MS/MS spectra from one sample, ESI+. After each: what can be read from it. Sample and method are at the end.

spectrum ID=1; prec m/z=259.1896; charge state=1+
57.0703;15.7% = C4H9+,
67.0545;32.1% = C5H7+,
69.0700;16.1% = C5H9+,
71.0857;46.0% = C5H11+,
79.0543;20.5% = C6H7+,
81.0700;51.3% = C6H9+,
85.1012;44.6% = C6H13+,
93.0698;42.6% = C7H9+,
95.0854;49.8% = C7H11+,
99.0803;52.1% = C6H11O+,
105.0698;18.5% = C8H9+,
107.0854;36.6% = C8H11+,
109.1011;29.0% = C8H13+,
113.0960;55.8% = C7H13O+,
119.0855;14.7% = C9H11+,
121.0649;15.9% = C8H9O+,
121.1011;92.9% = C9H13+,
131.0854;19.0% = C10H11+,
133.1012;18.2% = C10H13+,
135.0802;25.6% = C9H11O+,
135.1167;32.6% = C10H15+,
139.1115;62.1% = C9H15O+,
141.1271;17.0% = C9H17O+,
145.1013;19.4% = C11H13+,
149.0959;17.6%,
149.1329;15.1% = C11H17+,
163.1115;18.2% = C11H15O+ (loss of C3H12O3),
163.1481;28.7% = C12H19+ (loss of C2H8O4),
177.1274;14.0% = C12H17O+ (loss of C2H10O3),
181.1221;100.0% = C11H17O2+ (loss of C3H10O2),
187.1481;24.1% = C14H19+ (loss of H8O4),
195.1377;54.0% = C12H19O2+ (loss of C2H8O2),
205.1585;34.9% = C14H21O+ (loss of 3 H2O),
223.1332;26.6%,
223.1685;34.2% = C14H23O2+ (loss of 2 H2O),
241.1431;23.3%
ID: C14H27O4+; most likely C14H26O4 as [M+H]+. No structure assigned. RT 3.8 min.

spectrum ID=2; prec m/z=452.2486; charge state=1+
67.0545;4.2% = C5H7+,
71.0857;13.5% = C5H11+,
81.0699;6.9% = C6H9+,
85.1012;17.2% = C6H13+,
93.0698;7.3% = C7H9+,
95.0854;11.8% = C7H11+,
99.0803;23.3% = C6H11O+,
107.0854;7.6% = C8H11+,
109.1011;6.8% = C8H13+,
113.0959;34.0% = C7H13O+,
121.1010;10.3% = C9H13+,
135.0802;5.6% = C9H11O+,
139.1115;31.3% = C9H15O+,
141.0180;12.3% = C6H5O4+,
149.0959;6.1% = C10H13O+,
163.1480;10.7% = C12H19+,
177.1636;7.2% = C13H21+,
187.1479;14.1% = C14H19+,
195.1741;5.0% = C13H23O+,
205.1585;28.2% = C14H21O+,
223.1691;100.0% = C14H23O2+,
224.1725;7.0%,
241.1795;21.0% = C14H25O3+,
259.1897;7.2% = C14H27O4+
ID: C20H38NO10+; most likely C20H34O10 as [M+NH4]+. No structure assigned. RT 3.7 min.

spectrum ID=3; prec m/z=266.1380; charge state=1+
55.0547;9.8% = C4H7+,
67.0544;8.3% = C5H7+,
72.0810;100.0% = C4H10N+,
79.0543;7.4% = C6H7+,
81.0699;16.7% = C6H9+,
91.0541;11.2% = C7H7+,
93.0699;13.8% = C7H9+,
94.0651;23.8% = C6H8N+,
95.0855;18.5% = C7H11+,
105.0695;9.4% = C8H9+,
107.0491;7.2% = C7H7O+,
107.0857;11.3% = C8H11+,
109.1012;9.3% = C8H13+,
117.0698;8.0% = C9H9+,
118.0860;13.5% = C5H12NO2+,
119.0853;15.0% = C9H11+,
121.0645;16.6% = C8H9O+,
121.1013;8.6% = C9H13+,
130.0498;13.7% = C5H8NO3+,
131.0857;8.7% = C10H11+,
133.1008;10.8% = C10H13+,
135.0804;10.7% = C9H11O+,
145.1008;9.4% = C11H13+,
147.0801;7.0% = C10H11O+,
147.1167;7.7% = C11H15+,
151.0751;7.9% = C9H11O2+,
220.1329;54.0% = C13H18NO2+ (loss of CH2O2),
221.1174;10.9% = C13H17O3+ (loss of CH3NO),
224.1258;9.7%,
229.1221;8.9%,
231.1372;9.8%,
247.1310;15.2%,
247.1678;11.9%,
248.1667;9.4%,
249.1844;6.7%,
266.1418;7.6%
ID: Composition C14H20NO4+; not identified further. Likely class: Carboxylic acids and derivatives. RT 3.8 min.

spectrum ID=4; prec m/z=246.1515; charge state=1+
67.0545;11.3% = C5H7+,
69.0701;5.7% = C5H9+,
81.0700;9.9% = C6H9+,
91.0541;8.8% = C7H7+,
93.0699;4.5% = C7H9+,
105.0698;8.3% = C8H9+,
107.0854;23.0% = C8H11+,
109.1011;100.0% = C8H13+,
123.1166;7.5% = C9H15+,
133.1010;51.5% = C10H13+,
144.9917;5.8%,
151.1116;27.5% = C10H15O+ (loss of C2H9NOS),
163.0025;17.2%,
169.1219;8.0% = C10H17O2+ (loss of C2H7NS),
229.1253;14.7% = C12H21O2S+ (loss of NH3)
ID: Composition C12H24NO2S+; not identified further. RT 3.8 min.

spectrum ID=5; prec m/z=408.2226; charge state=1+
55.0547;18.4% = C4H7+,
57.0703;4.2% = C4H9+,
69.0701;12.3% = C5H9+,
81.0700;19.6% = C6H9+,
83.0856;40.3% = C6H11+,
85.0285;4.2% = C4H5O2+,
85.0648;8.1% = C5H9O+,
93.0699;6.5% = C7H9+,
95.0854;23.2% = C7H11+,
97.0648;14.5% = C6H9O+,
101.0595;6.6% = C5H9O2+,
105.0698;13.0% = C8H9+,
107.0854;8.2% = C8H11+,
109.0646;5.6% = C7H9O+,
109.1011;5.4% = C8H13+,
115.0753;26.7% = C6H11O2+,
119.0854;20.1% = C9H11+,
121.1010;16.7% = C9H13+,
123.0802;17.2% = C8H11O+,
127.0753;16.5% = C7H11O2+,
133.1010;10.7% = C10H13+,
135.1167;18.0% = C10H15+,
137.1324;48.0% = C10H17+,
141.0181;21.6% = C6H5O4+,
141.0908;16.3% = C8H13O2+,
159.0290;5.5% = C6H7O5+,
161.1324;87.7% = C12H17+,
162.1357;4.6%,
179.1429;100.0% = C12H19O+,
180.1460;6.9%,
197.1536;24.6% = C12H21O2+,
233.1148;19.6%
ID: C18H34NO9+; most likely C18H30O9 as [M+NH4]+. No structure assigned. RT 3.7 min.

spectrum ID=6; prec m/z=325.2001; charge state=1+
67.0546;18.5% = C5H7+,
69.0702;19.3% = C5H9+,
79.0543;16.2% = C6H7+,
81.0700;33.5% = C6H9+,
85.0284;40.0%,
91.0543;17.5% = C7H7+,
93.0698;48.2% = C7H9+,
95.0855;25.7% = C7H11+,
105.0698;27.7% = C8H9+,
107.0855;28.9% = C8H11+,
119.0853;24.8% = C9H11+,
121.1009;28.3% = C9H13+,
123.0801;31.4% = C8H11O+,
131.0853;36.1% = C10H11+,
133.1012;24.3% = C10H13+,
135.0804;23.3% = C9H11O+,
145.1011;40.6% = C11H13+,
147.0801;16.2% = C10H11O+,
147.1171;20.3% = C11H15+,
149.0961;42.9% = C10H13O+,
157.1007;16.4%,
159.1169;23.8% = C12H15+,
161.1316;20.4% = C12H17+,
163.1119;20.9% = C11H15O+,
169.1010;25.7%,
187.1116;25.6%,
205.1221;20.3%,
225.1637;36.5%,
235.1488;17.0%,
243.1734;23.0% = C17H23O+ (loss of CH6O4),
253.1583;49.9% = C18H21O+ (loss of H8O4),
261.1840;23.2%,
271.1684;100.0% = C18H23O2+ (loss of 3 H2O),
289.1787;73.5% = C18H25O3+ (loss of 2 H2O),
307.1891;39.0% = C18H27O4+ (loss of H2O),
325.1981;34.6% = C18H29O5+ precursor
ID: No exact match. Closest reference: FA 18:2;O3 ([M+H-H2O]+ 311.2217), shifted by +13.9793 (+O -H2). Ion formula C18H29O5+. The link is tentative. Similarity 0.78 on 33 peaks. RT 3.8 min.

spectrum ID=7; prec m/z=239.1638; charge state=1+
67.0545;13.4% = C5H7+,
69.0701;10.1% = C5H9+,
71.0858;6.0% = C5H11+,
79.0544;6.9% = C6H7+,
81.0699;16.7% = C6H9+,
83.0855;5.6% = C6H11+,
87.0441;8.7% = C4H7O2+,
91.0543;9.5% = C7H7+,
93.0698;11.5% = C7H9+,
95.0854;18.3% = C7H11+,
97.0646;6.7% = C6H9O+,
99.0803;5.7% = C6H11O+,
105.0698;12.8% = C8H9+,
107.0854;10.1% = C8H11+,
109.1011;8.6% = C8H13+,
119.0854;22.3% = C9H11+,
121.1011;6.5% = C9H13+,
123.0803;25.1% = C8H11O+,
123.1167;7.1% = C9H15+,
133.1010;15.3% = C10H13+,
135.0802;6.2% = C9H11O+,
137.0961;11.0% = C9H13O+,
147.0803;12.2%,
147.1169;5.7% = C11H15+ (loss of C3H8O3),
151.0752;5.2% = C9H11O2+ (loss of C5H12O),
159.1168;6.9% = C12H15+ (loss of C2H8O3),
161.0959;7.1% = C11H13O+ (loss of C3H10O2),
161.1323;24.7% = C12H17+ (loss of C2H6O3),
165.0908;7.8% = C10H13O2+ (loss of C4H10O),
175.1480;19.8% = C13H19+ (loss of CH2O2 + H2O),
179.1428;43.8% = C12H19O+ (loss of C2H4O2),
185.1323;14.9% = C14H17+ (loss of 3 H2O),
193.1584;13.0% = C13H21O+ (loss of CH2O2),
203.1429;23.7% = C14H19O+ (loss of 2 H2O),
221.1533;28.4% = C14H21O2+ (loss of H2O),
239.1640;100.0% = C14H23O3+ precursor
ID: Composition C14H23O3+; not identified further. RT 3.8 min.

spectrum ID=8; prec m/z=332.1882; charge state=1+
67.0545;13.7% = C5H7+,
79.0542;9.9% = C6H7+,
81.0699;40.6% = C6H9+,
85.0284;15.9% = C4H5O2+,
91.0542;10.9% = C7H7+,
93.0698;17.3% = C7H9+,
95.0854;31.8% = C7H11+,
107.0491;8.2% = C7H7O+,
107.0853;14.9% = C8H11+,
109.1010;17.3% = C8H13+,
117.0698;11.1% = C9H9+,
119.0854;9.7% = C9H11+,
121.0646;22.1% = C8H9O+,
131.0854;17.1% = C10H11+,
133.0649;7.5% = C9H9O+,
133.1011;11.0% = C10H13+,
135.0802;24.8% = C9H11O+,
135.1167;7.9% = C10H15+,
137.0958;8.1% = C9H13O+,
147.1167;9.6% = C11H15+,
149.1324;24.5% = C11H17+,
159.1167;23.1% = C12H15+,
173.1324;64.8% = C13H17+,
175.1478;7.6% = C13H19+,
177.1275;10.9% = C12H17O+,
183.1166;14.4% = C14H15+,
191.1427;35.7% = C13H19O+,
195.1379;8.8% = C12H19O2+,
201.1272;43.7% = C14H17O+,
209.1530;26.0% = C13H21O2+,
219.1379;100.0% = C14H19O2+,
237.1482;66.2% = C14H21O3+ (loss of C2H9NOS),
251.1094;7.5% = C14H19O2S+ (loss of C2H11NO2),
255.1587;83.8% = C14H23O4+ (loss of C2H7NS),
315.1612;33.5% = C16H27O4S+ (loss of NH3),
332.1880;20.2% = C16H30NO4S+ precursor
ID: Composition C16H30NO4S+; not identified further. RT 3.8 min.

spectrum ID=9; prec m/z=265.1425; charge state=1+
151.0753;49.7% = C9H11O2+,
163.0753;5.3% = C10H11O2+,
165.0545;100.0% = C9H9O3+,
166.0579;4.6%,
205.0857;12.3% = C12H13O3+ (loss of C3H8O),
223.0964;28.0% = C12H15O4+ (loss of C3H6),
247.1322;4.6% = C15H19O3+ (loss of H2O)
ID: Composition C15H21O4+; not identified further. RT 3.6 min.

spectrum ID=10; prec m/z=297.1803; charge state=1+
61.0400;9.9%,
67.0545;4.5% = C5H7+,
81.0700;7.1% = C6H9+,
83.0604;11.8% = C4H7N2+,
84.0444;22.1% = C4H6NO+,
91.0541;5.8% = C7H7+,
93.0698;5.3% = C7H9+,
101.0708;10.8% = C4H9N2O+,
105.0698;8.3% = C8H9+,
107.0854;7.2% = C8H11+,
109.1011;13.0% = C8H13+,
119.0853;4.1% = C9H11+,
123.1166;4.3% = C9H15+,
129.0656;38.9% = C5H9N2O2+,
130.0497;100.0% = C5H8NO3+,
133.1010;29.6% = C10H13+,
147.0762;51.9% = C5H11N2O3+,
151.1116;22.6% = C10H15O+,
168.1381;10.1% = C10H18NO+,
173.1325;5.3% = C13H17+,
181.0860;5.3% = C10H13O3+,
183.1165;4.6% = C14H15+,
197.1324;4.7%,
215.1431;6.3%,
225.1273;5.2%,
233.1534;18.5%,
243.1377;11.1%,
251.1624;10.0%,
261.1479;14.6%,
279.1581;27.5%,
280.1559;6.2%
ID: C15H25N2O4+; most likely C15H24N2O4 as [M+H]+. No structure assigned. Likely class: Carboxylic acids and derivatives. RT 3.8 min.

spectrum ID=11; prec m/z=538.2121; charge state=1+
81.0700;4.7% = C6H9+,
85.0283;11.6% = C4H5O2+,
113.0233;8.5% = C5H5O3+,
123.1167;10.0% = C9H15+,
131.0337;8.2% = C5H7O4+,
141.0181;100.0% = C6H5O4+,
159.0287;42.9% = C6H7O5+,
169.1217;13.1% = C10H17O2+,
177.0391;4.4% = C6H9O6+,
317.0497;4.0% = C12H13O10+
ID: C22H36NO14+; most likely C22H32O14 as [M+NH4]+. No structure assigned. RT 3.8 min.

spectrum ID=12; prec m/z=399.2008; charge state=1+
57.0702;11.3% = C4H9+,
67.0545;18.1% = C5H7+,
71.0857;55.2% = C5H11+,
79.0543;18.8% = C6H7+,
81.0699;28.8% = C6H9+,
85.0284;35.1% = C4H5O2+,
85.1012;48.9% = C6H13+,
91.0541;9.9% = C7H7+,
93.0698;38.7% = C7H9+,
95.0854;39.9% = C7H11+,
99.0803;69.4% = C6H11O+,
105.0697;10.0% = C8H9+,
107.0854;31.2% = C8H11+,
109.1011;20.3% = C8H13+,
113.0960;62.6% = C7H13O+,
119.0854;13.3% = C9H11+,
121.0647;13.5% = C8H9O+,
121.1011;37.5% = C9H13+,
131.0855;16.3% = C10H11+,
133.1010;12.4% = C10H13+,
135.0802;21.1% = C9H11O+,
139.1116;50.3% = C9H15O+,
141.0183;13.7% = C6H5O4+,
145.1010;13.4% = C11H13+,
149.0231;12.9% = C8H5O3+,
149.0962;25.5% = C10H13O+,
161.1325;10.7% = C12H17+,
163.1481;30.7% = C12H19+,
167.0337;41.9% = C8H7O4+,
177.1634;16.4% = C13H21+,
187.1481;31.2% = C14H19+,
195.1737;10.1% = C13H23O+,
205.0862;12.2% = C12H13O3+,
205.1586;64.2% = C14H21O+,
223.0964;29.6% = C12H15O4+,
223.1691;100.0% = C14H23O2+
ID: Composition C20H31O8+; not identified further. RT 3.7 min.

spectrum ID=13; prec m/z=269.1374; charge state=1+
67.0545;21.0% = C5H7+,
79.0543;37.1% = C6H7+,
81.0699;25.6% = C6H9+,
91.0541;52.0% = C7H7+,
93.0698;42.6% = C7H9+,
95.0491;20.4% = C6H7O+,
95.0854;18.5% = C7H11+,
97.0646;17.9% = C6H9O+,
105.0698;44.2% = C8H9+,
107.0490;40.7% = C7H7O+,
111.0440;16.6% = C6H7O2+,
117.0698;34.6% = C9H9+,
119.0490;16.5% = C8H7O+,
119.0854;25.8% = C9H11+,
121.0646;46.0% = C8H9O+,
121.1010;15.8% = C9H13+,
129.0546;20.4% = C6H9O3+,
129.0695;26.7% = C10H9+,
131.0854;63.4% = C10H11+,
133.0646;49.9% = C9H9O+,
135.0802;17.5% = C9H11O+,
137.0597;19.4% = C8H9O2+,
141.0695;22.4% = C11H9+,
143.0854;23.2% = C11H11+,
145.1010;100.0% = C11H13+,
149.0596;34.1% = C9H9O2+,
155.0853;24.9% = C12H11+,
159.1167;35.8% = C12H15+,
169.1010;60.3% = C13H13+,
173.0959;69.9% = C12H13O+ (loss of C2H8O4),
187.1116;81.7% = C13H15O+ (loss of CH6O4),
191.1064;46.9% = C12H15O2+ (loss of C2H6O3),
197.0956;19.4% = C14H13O+ (loss of H8O4),
205.1222;35.8% = C13H17O2+ (loss of CH2O2 + H2O),
215.1066;57.3% = C14H15O2+ (loss of 3 H2O),
233.1171;48.4% = C14H17O3+ (loss of 2 H2O)
ID: Composition C14H21O5+; not identified further. RT 3.7 min.

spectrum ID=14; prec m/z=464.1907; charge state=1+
112.0755;4.7% = C6H10NO+,
137.0596;13.6% = C8H9O2+,
152.1069;4.3% = C9H14NO+,
203.0700;100.0% = C12H11O3+,
204.0735;5.8%,
288.1587;87.9% = C17H22NO3+,
289.1620;7.7%,
464.1911;10.3% = C23H30NO9+ precursor
ID: C23H30NO9+; most likely C23H29NO9 as [M+H]+. No structure assigned. Likely class: Organooxygen compounds. RT 3.7 min.
Chance of each structure for C23H29NO9 [M+H]+: COc1cc(C=CC=CC(=O)N2CCCCC2)ccc1OC1OC(C(=O)O)C(O)C(O)C1O (in silico) (0.21); COc1ccc(C=CC=CC(=O)N2CCCCC2)cc1OC1OC(C(=O)O)C(O)C(O)C1O (in silico) (0.03); other (0.76)

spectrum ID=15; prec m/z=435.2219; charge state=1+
57.0703;4.6% = C4H9+,
67.0545;7.2% = C5H7+,
71.0857;22.1% = C5H11+,
79.0544;5.7% = C6H7+,
81.0700;12.2% = C6H9+,
85.1012;24.5% = C6H13+,
93.0698;11.1% = C7H9+,
95.0854;17.0% = C7H11+,
99.0803;33.0% = C6H11O+,
107.0854;14.4% = C8H11+,
109.1011;10.7% = C8H13+,
111.0803;4.6% = C7H11O+,
113.0960;44.2% = C7H13O+,
121.1010;16.9% = C9H13+,
123.0804;7.0% = C8H11O+,
131.0853;6.4% = C10H11+,
135.0804;9.4% = C9H11O+,
135.1165;4.5% = C10H15+,
139.0753;5.2% = C8H11O2+,
139.1116;42.2% = C9H15O+,
141.0181;12.9% = C6H5O4+,
145.1010;6.1% = C11H13+,
149.0961;9.2% = C10H13O+,
153.0909;5.8% = C9H13O2+,
159.1169;4.6% = C12H15+,
161.1323;4.5% = C12H17+,
163.1480;15.9% = C12H19+,
177.1636;10.8% = C13H21+,
187.1479;21.1% = C14H19+,
195.1743;7.9% = C13H23O+,
205.1238;4.7%,
205.1586;39.8% = C14H21O+,
223.1692;100.0% = C14H23O2+,
224.1724;7.4%,
241.1795;10.6% = C14H25O3+,
259.1303;4.4%
ID: C20H35O10+; most likely C20H34O10 as [M+H]+. No structure assigned. Likely class: Fatty Acyls. RT 3.8 min.

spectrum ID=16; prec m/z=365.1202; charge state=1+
67.0543;9.5% = C5H7+,
69.0702;9.4% = C5H9+,
81.0700;31.0% = C6H9+,
85.0284;34.7% = C4H5O2+,
93.0696;9.0% = C7H9+,
95.0855;19.7% = C7H11+,
97.0643;7.2% = C6H9O+,
105.0695;7.6% = C8H9+,
107.0855;21.0% = C8H11+,
109.1010;7.7% = C8H13+,
110.0713;10.5%,
114.0661;20.0%,
119.0854;10.4% = C9H11+,
121.0645;6.7% = C8H9O+,
121.1009;6.5% = C9H13+,
123.0803;7.0% = C8H11O+,
123.1168;12.1% = C9H15+,
133.1014;12.4% = C10H13+,
135.1169;12.0% = C10H15+,
137.0965;6.2% = C9H13O+,
145.1006;9.8% = C11H13+,
147.0804;7.4% = C10H11O+,
147.1166;7.7% = C11H15+,
154.0686;10.7%,
159.1167;6.2% = C12H15+,
181.0103;26.5% = C6H6NaO5+,
187.1119;6.2% = C13H15O+,
189.0889;62.9% = C10H14NaO2+,
199.0211;100.0% = C6H8NaO6+,
241.1001;12.2%,
275.1242;35.2% = C14H20NaO4+ (loss of C2H2O4),
321.2016;18.9%,
329.1739;9.4%,
347.1440;7.2%,
347.1834;38.3%,
365.1193;21.4% = C16H22NaO8+ precursor
ID: C16H22NaO8+; most likely C16H22O8 as [M+Na]+. No structure assigned. RT 3.8 min.

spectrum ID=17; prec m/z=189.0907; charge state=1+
55.0183;4.6% = C3H3O+,
67.0544;4.9% = C5H7+,
91.0542;13.0% = C7H7+ (loss of C5H6O2),
95.0490;7.9% = C6H7O+ (loss of C6H6O),
105.0698;11.5% = C8H9+ (loss of C4H4O2),
107.0490;24.0% = C7H7O+ (loss of C5H6O),
117.0697;9.2% = C9H9+ (loss of C3H4O2),
119.0855;14.0% = C9H11+ (loss of C3H2O2),
121.0282;7.1% = C7H5O2+ (loss of C5H8),
128.0620;5.1%,
129.0696;12.0% = C10H9+ (loss of C2H4O2),
133.0649;6.3% = C9H9O+ (loss of C3H4O),
133.1011;13.7% = C10H13+ (loss of C2O2),
143.0854;23.5% = C11H11+ (loss of CH2O2),
145.0646;21.4% = C10H9O+ (loss of C2H4O),
147.0803;46.7% = C10H11O+ (loss of C2H2O),
161.0960;100.0% = C11H13O+ (loss of CO),
162.0996;5.6%,
171.0803;23.0% = C12H11O+ (loss of H2O),
189.0907;70.8% = C12H13O2+ precursor
ID: Composition C12H13O2+; not identified further. May be an in-source fragment. RT 3.7 min.

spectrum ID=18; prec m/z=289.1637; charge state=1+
67.0545;17.4% = C5H7+,
69.0701;14.1% = C5H9+,
71.0493;19.4% = C4H7O+,
77.0057;21.2%,
81.0699;42.8% = C6H9+,
85.0284;16.3% = C4H5O2+,
93.0697;13.7% = C7H9+,
94.0320;20.6%,
95.0855;20.7% = C7H11+,
107.0488;12.5% = C7H7O+,
107.0854;11.6% = C8H11+,
109.1010;11.2% = C8H13+,
111.0439;13.0% = C6H7O2+,
121.1011;17.5% = C9H13+,
122.0269;72.7%,
123.0804;13.5% = C8H11O+,
123.1167;35.9% = C9H15+,
127.1111;11.1% = C8H15O+,
133.1011;16.4% = C10H13+,
137.0598;17.2% = C8H9O2+,
147.1167;18.0% = C11H15+,
161.1323;52.8% = C12H17+,
164.0376;28.4%,
171.1165;30.6% = C13H15+,
179.1427;18.1% = C12H19O+,
189.1272;55.8% = C13H17O+,
203.0701;82.0%,
204.0736;21.9%,
207.1378;83.0% = C13H19O2+ (loss of CH6O4),
217.1224;17.1% = C14H17O2+ (loss of H8O4),
225.1467;11.3%,
235.1326;100.0% = C14H19O3+ (loss of 3 H2O),
243.1575;18.6%,
253.1425;45.2% = C14H21O4+ (loss of 2 H2O),
271.1504;18.7%,
289.1605;11.7%
ID: Composition C14H25O6+; not identified further. Another ion of the same compound would help confirm this. RT 3.8 min.

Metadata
Organism: Homo sapiens
Instrument: Q Exactive
Study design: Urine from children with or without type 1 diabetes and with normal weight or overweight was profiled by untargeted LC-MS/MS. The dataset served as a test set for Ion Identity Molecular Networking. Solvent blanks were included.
Sample: material: urine; method: C18 RP-UHPLC, positive mode, Q Exactive
Dataset: IIN - Seed Urine Data
